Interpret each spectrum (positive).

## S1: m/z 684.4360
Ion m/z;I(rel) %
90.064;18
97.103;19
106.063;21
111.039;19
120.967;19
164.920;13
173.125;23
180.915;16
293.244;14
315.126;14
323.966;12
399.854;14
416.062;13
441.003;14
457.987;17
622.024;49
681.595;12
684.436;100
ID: Unassigned. tR 9.4 min.

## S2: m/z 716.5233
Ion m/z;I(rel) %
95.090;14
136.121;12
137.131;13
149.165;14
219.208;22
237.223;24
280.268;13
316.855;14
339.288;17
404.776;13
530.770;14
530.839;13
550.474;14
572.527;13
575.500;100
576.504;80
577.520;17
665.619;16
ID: Fragments: 575.500 C37H67O4+, 237.223 C16H29O+. phosphatidylethanolamine; PE 34:2; C39H74NO8P; [M+H]+. tR 11.1 min.

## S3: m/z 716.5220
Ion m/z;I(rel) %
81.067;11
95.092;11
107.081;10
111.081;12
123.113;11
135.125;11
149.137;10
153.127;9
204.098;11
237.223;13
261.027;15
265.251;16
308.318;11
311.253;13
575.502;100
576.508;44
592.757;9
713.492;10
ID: Fragments: 576.508 C33H71NO4P+, 575.502 C37H67O4+. Lipid: PE 34:2 (C39H74NO8P, [M+H]+). tR 11.2 min.

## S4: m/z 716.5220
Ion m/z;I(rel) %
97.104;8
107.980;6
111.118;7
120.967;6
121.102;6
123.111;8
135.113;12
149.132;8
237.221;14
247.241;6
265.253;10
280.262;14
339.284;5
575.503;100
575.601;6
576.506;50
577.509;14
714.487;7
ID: Assigned ions: 575.503 C37H67O4+, 280.262 C18H34NO+, 265.253 C18H33O+, 247.241 C18H31+, 237.221 C16H29O+, 149.132 C11H17+. [M+H]+ of PE 34:2, C39H74NO8P (rule-based lipid annotation). tR 11.2 min.

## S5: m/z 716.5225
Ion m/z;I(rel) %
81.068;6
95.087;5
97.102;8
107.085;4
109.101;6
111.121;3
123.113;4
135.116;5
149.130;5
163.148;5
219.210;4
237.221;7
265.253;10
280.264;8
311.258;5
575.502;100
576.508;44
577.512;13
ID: Peaks explained: 576.508 C33H71NO4P+, 575.502 C37H67O4+, 265.253 C18H33O+. Lipid: PE 34:2 (C39H74NO8P, [M+H]+). tR 11.4 min.

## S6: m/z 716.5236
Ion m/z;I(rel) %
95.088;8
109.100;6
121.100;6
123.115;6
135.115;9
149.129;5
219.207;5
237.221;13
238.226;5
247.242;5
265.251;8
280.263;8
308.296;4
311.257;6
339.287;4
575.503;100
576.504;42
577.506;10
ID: Fragment formulas: 575.503 C37H67O4+, 237.221 C16H29O+. Lipid: PE 34:2 (C39H74NO8P, [M+H]+). tR 11.5 min.

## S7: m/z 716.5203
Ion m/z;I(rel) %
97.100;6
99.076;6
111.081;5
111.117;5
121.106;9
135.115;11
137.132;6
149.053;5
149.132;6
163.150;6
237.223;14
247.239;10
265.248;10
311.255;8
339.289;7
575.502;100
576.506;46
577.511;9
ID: Main product ions: 575.502 C37H67O4+, 311.255 C19H35O3+, 247.239 C18H31+, 237.223 C16H29O+. [M+H]+ of PE 34:2, C39H74NO8P (rule-based lipid annotation). tR 12.0 min.

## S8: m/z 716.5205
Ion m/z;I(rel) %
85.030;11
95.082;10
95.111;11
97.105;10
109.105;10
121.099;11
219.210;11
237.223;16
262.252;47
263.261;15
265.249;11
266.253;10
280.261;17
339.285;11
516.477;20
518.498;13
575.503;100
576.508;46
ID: Main product ions: 575.503 C37H67O4+, 516.477 C34H62NO2+, 262.252 C18H32N+. PE 34:2, C39H74NO8P, [M+H]+; phosphatidylethanolamine by its class-specific fragments. tR 12.6 min.

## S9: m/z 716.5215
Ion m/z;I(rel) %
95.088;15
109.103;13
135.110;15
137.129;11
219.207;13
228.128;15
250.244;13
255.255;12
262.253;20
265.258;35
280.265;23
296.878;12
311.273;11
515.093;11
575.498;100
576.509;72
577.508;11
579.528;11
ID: Peaks explained: 576.509 C33H71NO4P+, 311.273 C23H35+, 280.265 C18H34NO+, 262.253 C18H32N+. Level 3: PE 34:2 | C39H74NO8P | [M+H]+. tR 12.6 min.

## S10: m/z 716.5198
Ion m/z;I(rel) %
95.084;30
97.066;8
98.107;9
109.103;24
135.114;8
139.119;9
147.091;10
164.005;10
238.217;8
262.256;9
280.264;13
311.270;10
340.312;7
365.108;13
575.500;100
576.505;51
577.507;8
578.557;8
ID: Peaks explained: 576.505 C33H71NO4P+, 575.500 C37H67O4+, 95.084 C7H11+. Level 3: PE 34:2 | C39H74NO8P | [M+H]+. tR 12.6 min.

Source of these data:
Source: Solanum tuberosum
Mass spectrometer: maXis Impact
Sample: flesh color: Purple; method: C18 reversed-phase, positive polarity, maXis Impact; strain: All Blue; treatment: Steamed; material: potato tuber
Title: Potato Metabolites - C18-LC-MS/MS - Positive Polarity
